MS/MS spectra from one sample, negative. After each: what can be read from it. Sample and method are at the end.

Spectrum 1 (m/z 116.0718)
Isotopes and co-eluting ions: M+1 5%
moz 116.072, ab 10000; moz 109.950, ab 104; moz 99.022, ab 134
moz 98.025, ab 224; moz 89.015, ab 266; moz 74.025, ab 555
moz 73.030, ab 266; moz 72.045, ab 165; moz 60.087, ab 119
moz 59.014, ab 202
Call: Ion formula C5H10NO2-; adduct and structure open. Class: Carboxylic acids and derivatives. Eluted at 772 s. Energy setting: 40.
Assigned peaks: 116.072 C5H10NO2- (precursor); 74.025 C2H4NO2-; 73.030 C3H5O2-; 72.045 C3H6NO-; 59.014 C2H3O2-

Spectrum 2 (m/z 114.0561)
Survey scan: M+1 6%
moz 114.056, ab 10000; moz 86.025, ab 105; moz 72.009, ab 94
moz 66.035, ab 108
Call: C5H8NO2-; most likely C5H9NO2 as [M-H]-. No structure assigned. Eluted at 772 s. Energy setting: 40.
Ranked candidates for C5H9NO2 [M-H]-: norcoronamic acid, CC1CC1(N)C(=O)O 14%; 2-propan-2-yloxyiminoacetaldehyde, CC(C)ON=CC=O 4%; 3-ethyl-1-hydroxyazetidin-2-one, CCC1CN(O)C1=O 3%; not listed 79%
Assigned peaks: 114.056 C5H8NO2- (precursor); 86.025 C3H4NO2-; 72.009 C2H2NO2-; 66.035 C4H4N-

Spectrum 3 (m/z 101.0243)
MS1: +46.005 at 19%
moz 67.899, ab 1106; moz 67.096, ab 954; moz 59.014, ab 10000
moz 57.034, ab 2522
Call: Ion formula C4H5O3-; adduct and structure open. Eluted at 773 s. Energy setting: 40.
Assigned peaks: 59.014 C2H3O2-; 57.034 C3H5O-

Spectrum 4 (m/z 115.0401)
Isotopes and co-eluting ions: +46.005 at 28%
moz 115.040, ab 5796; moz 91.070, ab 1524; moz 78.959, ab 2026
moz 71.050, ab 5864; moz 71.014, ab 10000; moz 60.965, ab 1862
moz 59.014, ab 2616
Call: C5H7O3-; most likely C5H8O3 as [M-H]-. No structure assigned. Eluted at 776 s. Energy setting: 40.
Ranked candidates for C5H8O3 [M-H]-: 5-oxopentanoate, O=CCCCC(=O)O 21%; not listed 79%
Assigned peaks: 115.040 C5H7O3- (precursor); 71.050 C4H7O-; 71.014 C3H3O2-; 59.014 C2H3O2-

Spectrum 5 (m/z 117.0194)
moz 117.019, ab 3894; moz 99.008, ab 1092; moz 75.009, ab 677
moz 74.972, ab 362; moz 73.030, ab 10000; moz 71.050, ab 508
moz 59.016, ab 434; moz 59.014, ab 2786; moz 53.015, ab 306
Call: Ion formula C4H5O4-; adduct and structure open. Eluted at 778 s. Energy setting: 40.
Assigned peaks: 117.019 C4H5O4- (precursor); 99.008 C4H3O3-; 75.009 C2H3O3-; 73.030 C3H5O2-; 59.014 C2H3O2-

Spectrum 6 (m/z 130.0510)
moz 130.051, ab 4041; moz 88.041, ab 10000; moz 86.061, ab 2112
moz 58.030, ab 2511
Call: Ion formula C5H8NO3-; adduct and structure open. Class: Carboxylic acids and derivatives. Eluted at 778 s. Energy setting: 40.
Assigned peaks: 130.051 C5H8NO3- (precursor); 88.041 C3H6NO2-; 86.061 C4H8NO-; 58.030 C2H4NO-

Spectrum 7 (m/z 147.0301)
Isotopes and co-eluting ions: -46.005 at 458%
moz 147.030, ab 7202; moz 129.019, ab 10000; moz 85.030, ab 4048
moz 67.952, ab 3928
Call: Ion formula C5H7O5-; adduct and structure open. Eluted at 779 s. Energy setting: 40.
Assigned peaks: 147.030 C5H7O5- (precursor); 129.019 C5H5O4-; 85.030 C4H5O2-

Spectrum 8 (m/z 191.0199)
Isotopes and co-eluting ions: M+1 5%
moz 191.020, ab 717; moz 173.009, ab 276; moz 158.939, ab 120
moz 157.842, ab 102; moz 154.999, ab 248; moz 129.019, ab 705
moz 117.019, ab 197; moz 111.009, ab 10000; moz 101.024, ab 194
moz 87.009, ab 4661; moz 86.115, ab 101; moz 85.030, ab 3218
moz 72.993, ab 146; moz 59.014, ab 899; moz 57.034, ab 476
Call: Citric acid, C6H8O7, [M-H]-, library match (level 2). SMILES O=C(O)CC(O)(CC(=O)O)C(=O)O Stereochemistry is not determined. Belongs to Organic acids and derivatives > Carboxylic acids and derivatives. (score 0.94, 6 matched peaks). Eluted at 780 s. Energy setting: 40.
Assigned peaks: 191.020 C6H7O7- (precursor); 173.009 C6H5O6-; 129.019 C5H5O4-; 111.009 C5H3O3-; 87.009 C3H3O3-; 85.030 C4H5O2-; 57.034 C3H5O-

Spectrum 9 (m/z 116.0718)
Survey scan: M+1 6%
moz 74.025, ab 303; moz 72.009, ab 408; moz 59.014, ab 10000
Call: Ion formula C5H10NO2-; adduct and structure open. Eluted at 782 s. Energy setting: 40.
Assigned peaks: 72.009 C2H2NO2-; 59.014 C2H3O2-

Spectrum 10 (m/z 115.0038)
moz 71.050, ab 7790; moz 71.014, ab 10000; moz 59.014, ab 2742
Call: Ion formula C4H3O4-; adduct and structure open. Eluted at 783 s. Energy setting: 40.
Assigned peaks: 71.014 C3H3O2-; 59.014 C2H3O2-

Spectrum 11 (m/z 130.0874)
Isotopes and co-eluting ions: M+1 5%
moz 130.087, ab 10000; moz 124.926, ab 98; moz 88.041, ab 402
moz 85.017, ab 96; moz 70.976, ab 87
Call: Ion formula C6H12NO2-; adduct and structure open. Eluted at 784 s. Energy setting: 40.
Assigned peaks: 130.087 C6H12NO2- (precursor); 88.041 C3H6NO2-

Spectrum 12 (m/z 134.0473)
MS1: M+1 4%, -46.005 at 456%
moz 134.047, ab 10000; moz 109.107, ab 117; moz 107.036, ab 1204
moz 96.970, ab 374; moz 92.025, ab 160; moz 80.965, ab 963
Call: Ion formula C5H4N5-; adduct and structure open. Eluted at 786 s. Energy setting: 40.
Assigned peaks: 134.047 C5H4N5- (precursor); 107.036 C4H3N4-; 92.025 C4H2N3-

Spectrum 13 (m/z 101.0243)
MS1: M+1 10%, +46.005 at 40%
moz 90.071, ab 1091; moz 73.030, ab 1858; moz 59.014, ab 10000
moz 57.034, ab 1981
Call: Ion formula C4H5O3-; adduct and structure open. Eluted at 787 s. Energy setting: 40.
Assigned peaks: 73.030 C3H5O2-; 59.014 C2H3O2-; 57.034 C3H5O-

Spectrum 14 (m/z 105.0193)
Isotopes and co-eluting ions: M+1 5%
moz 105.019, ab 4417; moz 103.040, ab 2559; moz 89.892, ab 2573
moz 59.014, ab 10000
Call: Ion formula C3H5O4-; adduct and structure open. Eluted at 789 s. Energy setting: 40.
Assigned peaks: 105.019 C3H5O4- (precursor); 59.014 C2H3O2-

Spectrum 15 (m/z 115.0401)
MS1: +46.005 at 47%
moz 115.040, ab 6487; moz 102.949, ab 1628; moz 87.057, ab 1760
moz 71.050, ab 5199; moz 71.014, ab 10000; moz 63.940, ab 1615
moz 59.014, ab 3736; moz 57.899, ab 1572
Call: C5H7O3-; most likely C5H8O3 as [M-H]-. No structure assigned. Eluted at 789 s. Energy setting: 40.
Ranked candidates for C5H8O3 [M-H]-: 5-oxopentanoate, O=CCCCC(=O)O 21%; not listed 79%
Assigned peaks: 115.040 C5H7O3- (precursor); 71.050 C4H7O-; 71.014 C3H3O2-; 59.014 C2H3O2-

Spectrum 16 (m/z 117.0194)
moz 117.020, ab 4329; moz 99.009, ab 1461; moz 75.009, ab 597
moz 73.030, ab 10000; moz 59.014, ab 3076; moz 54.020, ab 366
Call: Ion formula C4H5O4-; adduct and structure open. Eluted at 790 s. Energy setting: 40.
Assigned peaks: 117.020 C4H5O4- (precursor); 99.009 C4H3O3-; 75.009 C2H3O3-; 73.030 C3H5O2-; 59.014 C2H3O2-

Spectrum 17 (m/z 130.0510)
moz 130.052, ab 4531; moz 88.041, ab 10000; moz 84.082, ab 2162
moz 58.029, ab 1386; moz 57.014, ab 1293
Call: Ion formula C5H8NO3-; adduct and structure open. Class: Carboxylic acids and derivatives. Eluted at 790 s. Energy setting: 40.
Assigned peaks: 130.052 C5H8NO3- (precursor); 88.041 C3H6NO2-; 58.029 C2H4NO-

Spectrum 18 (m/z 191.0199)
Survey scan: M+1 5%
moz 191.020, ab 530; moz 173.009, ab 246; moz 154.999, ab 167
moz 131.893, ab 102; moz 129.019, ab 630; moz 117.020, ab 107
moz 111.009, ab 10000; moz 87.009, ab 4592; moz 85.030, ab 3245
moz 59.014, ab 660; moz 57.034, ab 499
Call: [M-H]-, C6H8O7, O=C(O)CC(O)(CC(=O)O)C(=O)O, Citric acid [level 2]. Class: Organic acids and derivatives > Carboxylic acids and derivatives. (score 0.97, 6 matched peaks). Eluted at 792 s. Energy setting: 40.
Assigned peaks: 191.020 C6H7O7- (precursor); 173.009 C6H5O6-; 129.019 C5H5O4-; 111.009 C5H3O3-; 87.009 C3H3O3-; 85.030 C4H5O2-; 57.034 C3H5O-

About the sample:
Organism: Homo sapiens
Mass spectrometer: Thermo Q Exactive Plus Orbitrap
Preparation in this study: CD163 magnetic bead isolation of myeloid cells, dried, reconstituted in 50% acetonitrile; HILIC XBridge Amide column, Q Exactive Plus, positive/negative polarity switching, m/z 70-850.
Study design: Metabolomics of myeloid cells isolated from glioblastoma patients, comparing tumor-infiltrating cells with peripheral blood cells. The study examines the creatine pathway in tumor-associated myeloid cells.
Sample: clinical group: glioblastoma; material: peripheral blood myeloid cells; treatment: PBMC; chromatography: HILIC; Water''s Xbridge amide (100 x 3mm, 3.5 um)
Project: Title: Myeloid cell-derived creatine in the hypoxic niche promotes glioblastoma growth
Repository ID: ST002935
